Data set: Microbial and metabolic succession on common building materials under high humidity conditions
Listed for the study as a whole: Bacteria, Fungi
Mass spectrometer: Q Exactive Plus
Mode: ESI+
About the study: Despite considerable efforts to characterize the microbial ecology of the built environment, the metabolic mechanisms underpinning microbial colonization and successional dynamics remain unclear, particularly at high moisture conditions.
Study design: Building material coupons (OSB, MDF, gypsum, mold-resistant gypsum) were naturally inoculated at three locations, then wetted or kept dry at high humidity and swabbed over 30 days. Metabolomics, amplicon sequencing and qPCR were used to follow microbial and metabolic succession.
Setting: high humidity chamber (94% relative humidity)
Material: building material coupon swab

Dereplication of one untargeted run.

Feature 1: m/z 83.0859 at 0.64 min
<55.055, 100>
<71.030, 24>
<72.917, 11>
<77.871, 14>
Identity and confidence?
Composition C6H11+; not identified further.
Peak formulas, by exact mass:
55.055: C4H7+ loss of C2H4

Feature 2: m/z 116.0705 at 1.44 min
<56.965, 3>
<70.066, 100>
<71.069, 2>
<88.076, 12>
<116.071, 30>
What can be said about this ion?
Best structure, with high confidence: Proline, O=C(O)C1CCCN1 (C5H9NO2, [M+H]+).
Structure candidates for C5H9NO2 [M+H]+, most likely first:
Proline, O=C(O)C1CCCN1 91%
something else 9%
Peak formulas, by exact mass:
116.071: precursor
88.076: C4H10NO+ loss of CO
70.066: C4H8N+ pyrrolinium (proline/pyrrolidine immonium)

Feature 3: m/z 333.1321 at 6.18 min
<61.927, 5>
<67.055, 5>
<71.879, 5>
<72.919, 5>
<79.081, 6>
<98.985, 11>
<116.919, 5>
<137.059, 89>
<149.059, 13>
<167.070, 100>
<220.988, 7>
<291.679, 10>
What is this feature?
Composition C18H21O6+; not identified further.
Peak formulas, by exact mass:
167.070: C9H11O3+ loss of C9H10O3
149.059: C9H9O2+ loss of C9H12O4
137.059: C8H9O2+ loss of C10H12O4
67.055: C5H7+

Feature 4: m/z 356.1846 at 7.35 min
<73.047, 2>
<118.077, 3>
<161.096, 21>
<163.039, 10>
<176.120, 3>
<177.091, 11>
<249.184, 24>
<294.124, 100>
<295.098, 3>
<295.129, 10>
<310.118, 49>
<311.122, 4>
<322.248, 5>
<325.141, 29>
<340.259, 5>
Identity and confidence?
Composition C21H26NO4+; not identified further.
Peak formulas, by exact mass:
325.141: C20H21O4+ loss of CH5N
310.118: C19H18O4+•
294.124: C19H18O3+•
177.091: C11H13O2+ loss of C10H13NO2
163.039: C9H7O3+ loss of C12H19NO
161.096: C11H13O+ loss of C10H13NO3

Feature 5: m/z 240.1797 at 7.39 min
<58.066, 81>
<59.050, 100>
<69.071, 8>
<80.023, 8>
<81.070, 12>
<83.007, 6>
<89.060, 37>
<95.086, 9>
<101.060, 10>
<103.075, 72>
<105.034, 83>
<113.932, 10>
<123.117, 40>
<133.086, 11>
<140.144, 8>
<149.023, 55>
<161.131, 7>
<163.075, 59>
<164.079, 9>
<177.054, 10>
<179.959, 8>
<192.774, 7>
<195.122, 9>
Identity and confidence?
Composition C10H26NO5+; not identified further.
Peak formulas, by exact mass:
195.122: C8H19O5+ loss of C2H7N
123.117: C9H15+ loss of CH11NO5
103.075: C5H11O2+ loss of C5H15NO3
101.060: C5H9O2+ loss of C5H17NO3
95.086: C7H11+ loss of C3H15NO5
89.060: C4H9O2+ loss of C6H17NO3
81.070: C6H9+ loss of C4H17NO5
69.071: C5H9+ loss of C5H17NO5
59.050: C3H7O+ loss of C7H19NO4

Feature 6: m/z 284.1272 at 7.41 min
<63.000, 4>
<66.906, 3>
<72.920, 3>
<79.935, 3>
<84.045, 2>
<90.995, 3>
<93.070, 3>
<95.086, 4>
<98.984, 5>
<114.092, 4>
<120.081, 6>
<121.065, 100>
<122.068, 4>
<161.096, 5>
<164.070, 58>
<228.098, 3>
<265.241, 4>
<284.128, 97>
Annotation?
Ion C17H18NO3+, likely [M+H]+ of C17H17NO3; structure open.
Peak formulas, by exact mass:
284.128: precursor
164.070: C9H10NO2+ loss of C8H8O
161.096: C11H13O+ loss of C6H5NO2
121.065: C8H9O+ loss of C9H9NO2
120.081: C8H10N+ loss of C9H8O3

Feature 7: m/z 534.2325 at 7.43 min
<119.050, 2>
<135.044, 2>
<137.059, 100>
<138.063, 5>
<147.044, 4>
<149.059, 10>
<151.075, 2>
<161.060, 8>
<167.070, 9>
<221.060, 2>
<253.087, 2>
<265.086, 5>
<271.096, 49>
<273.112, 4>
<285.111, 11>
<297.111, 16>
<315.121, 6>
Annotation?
Ion C27H36NO10+, likely [M+NH4]+ of C27H32O10; structure open.
Structure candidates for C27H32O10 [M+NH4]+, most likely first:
COc1cc(C(O)C(CO)Oc2ccc(C(O)C(CO)c3ccc(O)c(OC)c3)cc2OC)ccc1O 44%
COc1cc(C(O)C(CO)Oc2ccc(C(O)C(CO)Oc3ccccc3OC)cc2OC)ccc1O 6%
something else 50%
Peak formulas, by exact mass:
315.121: C18H19O5+
297.111: C18H17O4+
285.111: C17H17O4+
273.112: C16H17O4+
271.096: C16H15O4+
265.086: C17H13O3+
167.070: C9H11O3+
161.060: C10H9O2+
149.059: C9H9O2+
147.044: C9H7O2+
137.059: C8H9O2+

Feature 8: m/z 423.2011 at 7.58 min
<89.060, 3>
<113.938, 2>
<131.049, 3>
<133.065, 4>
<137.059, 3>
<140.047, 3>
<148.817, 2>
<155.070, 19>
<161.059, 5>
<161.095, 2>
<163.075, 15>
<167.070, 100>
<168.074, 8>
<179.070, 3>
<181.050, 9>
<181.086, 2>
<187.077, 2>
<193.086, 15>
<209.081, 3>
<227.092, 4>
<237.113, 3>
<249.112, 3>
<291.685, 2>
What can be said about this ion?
Ion C22H31O8+, likely [M+H]+ of C22H30O8; structure open.
Structure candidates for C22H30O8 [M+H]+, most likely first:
5,5'-Dimethoxysecoisolariciresinol, COc1cc(CC(CO)C(CO)Cc2cc(OC)c(O)c(OC)c2)cc(OC)c1O 38%
COc1cc(CC(O)C(O)CC(O)CCc2cc(OC)c(O)c(OC)c2)ccc1O 4%
something else 58%
Peak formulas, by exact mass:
227.092: C11H15O5+ loss of C11H16O3
193.086: C11H13O3+
181.050: C9H9O4+
167.070: C9H11O3+
163.075: C10H11O2+
161.059: C10H9O2+
155.070: C8H11O3+
133.065: C9H9O+
